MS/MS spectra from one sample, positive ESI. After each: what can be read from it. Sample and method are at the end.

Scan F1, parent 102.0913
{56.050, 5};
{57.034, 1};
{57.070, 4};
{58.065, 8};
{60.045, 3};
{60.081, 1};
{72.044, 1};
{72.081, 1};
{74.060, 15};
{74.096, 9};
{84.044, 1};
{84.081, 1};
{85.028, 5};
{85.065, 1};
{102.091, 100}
The ion is C5H12NO+. (p = 1.00). Eluted at 20 s.
Peaks:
  56.050 C3H6N+
  57.070 C4H9+
  58.065 C3H8N+
  60.045 C2H6NO+
  60.081 C3H10N+
  72.081 C4H10N+
  74.060 C3H8NO+
  74.096 C4H12N+
  84.081 C5H10N+
  85.065 C5H9O+
  102.091 C5H12NO+ precursor

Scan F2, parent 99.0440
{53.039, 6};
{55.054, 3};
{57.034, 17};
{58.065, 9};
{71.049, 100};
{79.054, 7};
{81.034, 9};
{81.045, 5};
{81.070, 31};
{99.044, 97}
The ion is C5H7O2+. (p = 1.00). Eluted at 24 s.
Structure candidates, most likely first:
  Levulinic acid, CC(=O)CCC(=O)O as [M+H-H2O]+ 30%
  2-methylbut-2-enedial, CC(C=O)=CC=O as [M+H]+ 5%
  alpha-Angelica lactone, CC1=CCC(=O)O1 as [M+H]+ 3%
  none of these 62%
Peaks:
  53.039 C4H5+
  57.034 C3H5O+
  71.049 C4H7O+
  81.034 C5H5O+
  99.044 C5H7O2+ precursor

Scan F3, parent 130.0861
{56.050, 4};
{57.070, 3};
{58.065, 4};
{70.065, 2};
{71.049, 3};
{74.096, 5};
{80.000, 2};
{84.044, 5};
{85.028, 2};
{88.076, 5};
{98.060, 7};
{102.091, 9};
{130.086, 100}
The ion is C6H12NO2+. (p = 1.00). Eluted at 39 s.
Peaks:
  56.050 C3H6N+
  57.070 C4H9+
  58.065 C3H8N+
  70.065 C4H8N+
  71.049 C4H7O+
  74.096 C4H12N+
  84.044 C4H6NO+
  85.028 C4H5O2+
  88.076 C4H10NO+
  98.060 C5H8NO+
  102.091 C5H12NO+
  130.086 C6H12NO2+ precursor

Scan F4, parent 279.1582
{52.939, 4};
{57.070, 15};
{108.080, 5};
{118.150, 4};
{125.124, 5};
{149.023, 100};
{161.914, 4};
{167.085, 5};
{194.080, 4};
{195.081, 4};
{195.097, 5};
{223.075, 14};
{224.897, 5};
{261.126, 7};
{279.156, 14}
Ion C16H23O4+, likely [M+H]+ of C16H22O4; structure open. (p = 1.00). Eluted at 50 s.
Peaks:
  57.070 C4H9+
  149.023 C8H5O3+
  167.085 C13H11+
  195.081 C14H11O+
  279.156 C16H23O4+ precursor

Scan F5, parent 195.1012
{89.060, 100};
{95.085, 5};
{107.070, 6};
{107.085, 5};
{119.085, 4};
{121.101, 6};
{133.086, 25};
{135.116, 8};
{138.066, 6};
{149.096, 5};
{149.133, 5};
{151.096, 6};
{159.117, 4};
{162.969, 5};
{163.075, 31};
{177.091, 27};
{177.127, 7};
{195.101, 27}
The ion is C11H15O3+. (p = 1.00). Eluted at 71 s.
Peaks:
  95.085 C7H11+
  107.070 C4H11O3+
  107.085 C8H11+
  119.085 C9H11+
  121.101 C9H13+
  149.096 C10H13O+
  163.075 C10H11O2+
  177.091 C11H13O2+
  195.101 C11H15O3+ precursor

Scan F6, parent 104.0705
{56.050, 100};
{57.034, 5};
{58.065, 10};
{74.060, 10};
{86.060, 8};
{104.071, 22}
The ion is C4H10NO2+. (p = 1.00). Eluted at 18 s.
Peaks:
  56.050 C3H6N+
  57.034 C3H5O+
  58.065 C3H8N+
  74.060 C3H8NO+
  86.060 C4H8NO+
  104.071 C4H10NO2+ precursor

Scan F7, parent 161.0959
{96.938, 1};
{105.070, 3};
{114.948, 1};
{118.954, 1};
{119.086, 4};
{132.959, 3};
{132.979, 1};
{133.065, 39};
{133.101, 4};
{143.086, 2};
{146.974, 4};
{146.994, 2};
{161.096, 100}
The ion is C11H13O+. (p = 1.00). Eluted at 31 s.
Peaks:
  105.070 C8H9+
  119.086 C9H11+
  133.065 C9H9O+
  133.101 C10H13+
  143.086 C11H11+
  161.096 C11H13O+ precursor

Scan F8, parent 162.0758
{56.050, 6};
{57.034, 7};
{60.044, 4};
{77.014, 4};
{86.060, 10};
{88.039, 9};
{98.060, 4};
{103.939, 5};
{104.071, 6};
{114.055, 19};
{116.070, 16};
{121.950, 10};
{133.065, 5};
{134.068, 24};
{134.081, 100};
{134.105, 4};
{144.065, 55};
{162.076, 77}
Ion C6H12NO4+, likely [M+H]+ of C6H11NO4; structure open. (p = 0.75). Eluted at 26 s.
Peaks:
  56.050 C3H6N+
  57.034 C3H5O+
  60.044 C2H6NO+
  86.060 C4H8NO+
  88.039 C3H6NO2+
  98.060 C5H8NO+
  104.071 C4H10NO2+
  114.055 C5H8NO2+
  116.070 C5H10NO2+
  134.081 C5H12NO3+
  144.065 C6H10NO3+
  162.076 C6H12NO4+ precursor

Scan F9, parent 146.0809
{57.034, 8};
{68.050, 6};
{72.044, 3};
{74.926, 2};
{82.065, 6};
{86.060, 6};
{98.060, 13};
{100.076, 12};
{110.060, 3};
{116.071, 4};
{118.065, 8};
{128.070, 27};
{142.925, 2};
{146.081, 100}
The ion is C6H12NO3+. (p = 1.00). Eluted at 23 s.
Peaks:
  57.034 C3H5O+
  68.050 C4H6N+
  72.044 C3H6NO+
  82.065 C5H8N+
  86.060 C4H8NO+
  98.060 C5H8NO+
  100.076 C5H10NO+
  110.060 C6H8NO+
  116.071 C5H10NO2+
  128.070 C6H10NO2+
  146.081 C6H12NO3+ precursor

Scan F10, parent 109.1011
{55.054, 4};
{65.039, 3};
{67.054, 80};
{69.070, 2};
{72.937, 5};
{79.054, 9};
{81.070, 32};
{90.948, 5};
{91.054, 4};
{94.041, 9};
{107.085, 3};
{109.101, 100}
The ion is C8H13+. (p = 1.00). Eluted at 57 s.
Peaks:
  55.054 C4H7+
  67.054 C5H7+
  79.054 C6H7+
  81.070 C6H9+
  109.101 C8H13+ precursor

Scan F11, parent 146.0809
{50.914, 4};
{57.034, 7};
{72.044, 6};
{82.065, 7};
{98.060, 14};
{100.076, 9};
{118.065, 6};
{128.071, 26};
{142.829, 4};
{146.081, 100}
The ion is C6H12NO3+. (p = 1.00). Eluted at 126 s.
Peaks:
  57.034 C3H5O+
  72.044 C3H6NO+
  82.065 C5H8N+
  98.060 C5H8NO+
  100.076 C5H10NO+
  128.071 C6H10NO2+
  146.081 C6H12NO3+ precursor

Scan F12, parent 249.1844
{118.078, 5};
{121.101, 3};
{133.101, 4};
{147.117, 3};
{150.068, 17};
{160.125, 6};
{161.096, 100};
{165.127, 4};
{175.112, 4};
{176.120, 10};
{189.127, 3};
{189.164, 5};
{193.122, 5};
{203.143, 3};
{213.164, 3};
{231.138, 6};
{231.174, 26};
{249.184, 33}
Ion formula probably C16H25O2+. (p = 0.86). Eluted at 26 s.
Peaks:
  133.101 C10H13+
  150.068 C9H10O2+•
  161.096 C11H13O+
  176.120 C12H16O+•
  189.164 C14H21+
  193.122 C12H17O2+
  231.174 C16H23O+
  249.184 C16H25O2+ precursor

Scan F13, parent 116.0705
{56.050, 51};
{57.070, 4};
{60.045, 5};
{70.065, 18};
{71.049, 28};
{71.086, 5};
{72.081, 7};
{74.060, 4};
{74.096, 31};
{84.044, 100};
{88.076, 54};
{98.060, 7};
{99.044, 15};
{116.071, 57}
The ion is C5H10NO2+. (p = 1.00). Eluted at 59 s.
Peaks:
  56.050 C3H6N+
  60.045 C2H6NO+
  70.065 C4H8N+
  71.049 C4H7O+
  72.081 C4H10N+
  84.044 C4H6NO+
  88.076 C4H10NO+
  98.060 C5H8NO+
  99.044 C5H7O2+
  116.071 C5H10NO2+ precursor

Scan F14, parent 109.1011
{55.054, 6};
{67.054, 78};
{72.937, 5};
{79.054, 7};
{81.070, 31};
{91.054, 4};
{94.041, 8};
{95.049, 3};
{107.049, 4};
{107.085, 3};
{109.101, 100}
The ion is C8H13+. (p = 1.00). Eluted at 23 s.
Peaks:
  55.054 C4H7+
  67.054 C5H7+
  79.054 C6H7+
  81.070 C6H9+
  109.101 C8H13+ precursor

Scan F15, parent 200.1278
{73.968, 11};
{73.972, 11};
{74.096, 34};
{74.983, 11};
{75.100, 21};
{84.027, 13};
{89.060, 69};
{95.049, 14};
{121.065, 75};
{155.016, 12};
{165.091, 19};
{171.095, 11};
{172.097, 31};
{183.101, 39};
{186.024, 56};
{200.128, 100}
The ion is C10H18NO3+. (p = 0.99). Eluted at 42 s.
Peaks:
  89.060 C4H9O2+
  95.049 C6H7O+
  121.065 C8H9O+
  165.091 C10H13O2+
  172.097 C8H14NO3+
  183.101 C10H15O3+
  200.128 C10H18NO3+ precursor

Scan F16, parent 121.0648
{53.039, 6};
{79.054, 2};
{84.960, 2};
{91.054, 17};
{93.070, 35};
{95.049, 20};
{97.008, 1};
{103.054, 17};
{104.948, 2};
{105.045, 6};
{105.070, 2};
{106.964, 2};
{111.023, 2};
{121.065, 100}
The ion is C8H9O+. (p = 1.00). Eluted at 30 s.
Peaks:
  53.039 C4H5+
  79.054 C6H7+
  91.054 C7H7+
  93.070 C7H9+
  95.049 C6H7O+
  103.054 C8H7+
  121.065 C8H9O+ precursor

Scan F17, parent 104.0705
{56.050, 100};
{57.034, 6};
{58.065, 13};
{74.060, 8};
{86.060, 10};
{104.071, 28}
The ion is C4H10NO2+. (p = 1.00). Eluted at 40 s.
Peaks:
  56.050 C3H6N+
  57.034 C3H5O+
  58.065 C3H8N+
  74.060 C3H8NO+
  86.060 C4H8NO+
  104.071 C4H10NO2+ precursor

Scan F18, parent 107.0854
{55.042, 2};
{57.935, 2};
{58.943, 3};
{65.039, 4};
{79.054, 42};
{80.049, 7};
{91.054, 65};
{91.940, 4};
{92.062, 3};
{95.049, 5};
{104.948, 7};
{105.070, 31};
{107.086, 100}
The ion is C8H11+. (p = 1.00). Eluted at 24 s.
Structure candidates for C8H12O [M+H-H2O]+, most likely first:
  2,5-dimethylcyclohexa-2,4-dien-1-ol, CC1=CC=C(C)C(O)C1 7%
  1,5-dimethylcyclohexa-2,4-dien-1-ol, CC1=CC=CC(C)(O)C1 6%
  1,4-dimethylcyclohexa-2,4-dien-1-ol, CC1=CCC(C)(O)C=C1 5%
  none of these 82%
Peaks:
  65.039 C5H5+
  79.054 C6H7+
  91.054 C7H7+
  107.086 C8H11+ precursor

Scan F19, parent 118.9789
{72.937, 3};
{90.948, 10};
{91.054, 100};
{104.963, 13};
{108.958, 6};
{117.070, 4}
Unknown. Eluted at 125 s.

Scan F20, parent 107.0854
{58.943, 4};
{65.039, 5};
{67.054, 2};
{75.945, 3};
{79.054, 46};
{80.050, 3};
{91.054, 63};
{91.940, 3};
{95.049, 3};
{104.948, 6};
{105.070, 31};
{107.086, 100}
The ion is C8H11+. (p = 1.00). Eluted at 60 s.
Structure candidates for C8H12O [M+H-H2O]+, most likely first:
  2,5-dimethylcyclohexa-2,4-dien-1-ol, CC1=CC=C(C)C(O)C1 7%
  1,5-dimethylcyclohexa-2,4-dien-1-ol, CC1=CC=CC(C)(O)C1 6%
  1,4-dimethylcyclohexa-2,4-dien-1-ol, CC1=CCC(C)(O)C=C1 5%
  none of these 82%
Peaks:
  65.039 C5H5+
  79.054 C6H7+
  91.054 C7H7+
  107.086 C8H11+ precursor

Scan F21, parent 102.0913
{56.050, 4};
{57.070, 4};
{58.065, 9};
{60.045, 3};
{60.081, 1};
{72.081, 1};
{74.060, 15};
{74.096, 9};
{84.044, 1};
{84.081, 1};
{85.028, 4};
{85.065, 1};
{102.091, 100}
The ion is C5H12NO+. (p = 1.00). Eluted at 58 s.
Peaks:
  56.050 C3H6N+
  57.070 C4H9+
  58.065 C3H8N+
  60.045 C2H6NO+
  72.081 C4H10N+
  74.060 C3H8NO+
  74.096 C4H12N+
  84.081 C5H10N+
  85.065 C5H9O+
  102.091 C5H12NO+ precursor

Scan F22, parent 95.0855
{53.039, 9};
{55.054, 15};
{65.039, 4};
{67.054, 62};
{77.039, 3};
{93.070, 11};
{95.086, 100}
The ion is C7H11+. (p = 1.00). Eluted at 24 s.
Structure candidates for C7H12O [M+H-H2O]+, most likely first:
  2E,4Z-Heptadien-1-ol, CCC=CC=CCO 11%
  none of these 89%
Peaks:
  53.039 C4H5+
  55.054 C4H7+
  65.039 C5H5+
  67.054 C5H7+
  95.086 C7H11+ precursor

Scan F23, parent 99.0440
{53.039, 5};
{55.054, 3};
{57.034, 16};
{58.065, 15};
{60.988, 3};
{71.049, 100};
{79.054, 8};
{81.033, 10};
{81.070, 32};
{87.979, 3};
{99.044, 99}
The ion is C5H7O2+. (p = 1.00). Eluted at 70 s.
Structure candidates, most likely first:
  Levulinic acid, CC(=O)CCC(=O)O as [M+H-H2O]+ 30%
  2-methylbut-2-enedial, CC(C=O)=CC=O as [M+H]+ 5%
  alpha-Angelica lactone, CC1=CCC(=O)O1 as [M+H]+ 3%
  none of these 62%
Peaks:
  53.039 C4H5+
  57.034 C3H5O+
  71.049 C4H7O+
  81.033 C5H5O+
  99.044 C5H7O2+ precursor

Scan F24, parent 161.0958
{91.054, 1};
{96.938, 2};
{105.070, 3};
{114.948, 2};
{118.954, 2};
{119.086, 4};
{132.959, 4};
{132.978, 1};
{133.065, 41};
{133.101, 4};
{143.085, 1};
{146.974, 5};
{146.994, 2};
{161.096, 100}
The ion is C11H13O+. (p = 1.00). Eluted at 54 s.
Peaks:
  105.070 C8H9+
  119.086 C9H11+
  133.065 C9H9O+
  133.101 C10H13+
  161.096 C11H13O+ precursor

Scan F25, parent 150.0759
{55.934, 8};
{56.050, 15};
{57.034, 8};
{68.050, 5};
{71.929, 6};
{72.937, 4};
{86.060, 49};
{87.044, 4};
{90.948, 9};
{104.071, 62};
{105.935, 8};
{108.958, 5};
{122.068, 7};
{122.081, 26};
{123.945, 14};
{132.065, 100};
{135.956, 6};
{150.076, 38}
Ion C5H12NO4+, likely [M+H]+ of C5H11NO4; structure open. (p = 0.99). Eluted at 66 s.
Structure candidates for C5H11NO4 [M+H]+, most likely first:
  N-[1,3-dihydroxy-2-(hydroxymethyl)propan-2-yl]formamide, O=CNC(CO)(CO)CO 24%
  N-(2,3,4-trihydroxybutyl)formamide, O=CNCC(O)C(O)CO 6%
  none of these 70%
Peaks:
  56.050 C3H6N+
  57.034 C3H5O+
  68.050 C4H6N+
  86.060 C4H8NO+
  87.044 C4H7O2+
  104.071 C4H10NO2+
  122.081 C4H12NO3+
  132.065 C5H10NO3+
  150.076 C5H12NO4+ precursor

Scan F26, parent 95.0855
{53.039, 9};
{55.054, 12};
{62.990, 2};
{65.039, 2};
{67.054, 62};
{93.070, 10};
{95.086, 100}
The ion is C7H11+. (p = 1.00). Eluted at 80 s.
Peaks:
  53.039 C4H5+
  55.054 C4H7+
  67.054 C5H7+
  95.086 C7H11+ precursor

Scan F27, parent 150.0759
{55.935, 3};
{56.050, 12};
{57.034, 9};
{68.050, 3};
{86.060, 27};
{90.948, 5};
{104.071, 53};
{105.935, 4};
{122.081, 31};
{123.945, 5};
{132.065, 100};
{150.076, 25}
Ion C5H12NO4+, likely [M+H]+ of C5H11NO4; structure open. (p = 0.99). Eluted at 19 s.
Structure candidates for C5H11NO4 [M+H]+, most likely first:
  N-[1,3-dihydroxy-2-(hydroxymethyl)propan-2-yl]formamide, O=CNC(CO)(CO)CO 24%
  N-(2,3,4-trihydroxybutyl)formamide, O=CNCC(O)C(O)CO 6%
  none of these 70%
Peaks:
  56.050 C3H6N+
  57.034 C3H5O+
  86.060 C4H8NO+
  104.071 C4H10NO2+
  122.081 C4H12NO3+
  132.065 C5H10NO3+
  150.076 C5H12NO4+ precursor

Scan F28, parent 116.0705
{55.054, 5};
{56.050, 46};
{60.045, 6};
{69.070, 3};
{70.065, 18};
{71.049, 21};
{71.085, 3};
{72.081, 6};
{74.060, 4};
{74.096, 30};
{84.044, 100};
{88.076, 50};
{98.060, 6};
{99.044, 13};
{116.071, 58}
The ion is C5H10NO2+. (p = 1.00). Eluted at 33 s.
Peaks:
  55.054 C4H7+
  56.050 C3H6N+
  60.045 C2H6NO+
  70.065 C4H8N+
  71.049 C4H7O+
  72.081 C4H10N+
  74.060 C3H8NO+
  84.044 C4H6NO+
  88.076 C4H10NO+
  98.060 C5H8NO+
  99.044 C5H7O2+
  116.071 C5H10NO2+ precursor

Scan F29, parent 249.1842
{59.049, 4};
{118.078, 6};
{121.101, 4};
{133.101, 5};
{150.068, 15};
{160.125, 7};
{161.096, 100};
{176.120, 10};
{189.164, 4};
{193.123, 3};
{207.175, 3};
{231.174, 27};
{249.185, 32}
Ion formula probably C16H25O2+. (p = 0.86). Eluted at 60 s.
Peaks:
  133.101 C10H13+
  150.068 C9H10O2+•
  161.096 C11H13O+
  231.174 C16H23O+
  249.185 C16H25O2+ precursor

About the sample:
MS platform: Q Exactive HF
Extract: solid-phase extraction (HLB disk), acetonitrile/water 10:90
Method: LC-HRMS Q Exactive HF, positive mode
Material: river surface water
Setting: river, Luxembourg monitoring
Study: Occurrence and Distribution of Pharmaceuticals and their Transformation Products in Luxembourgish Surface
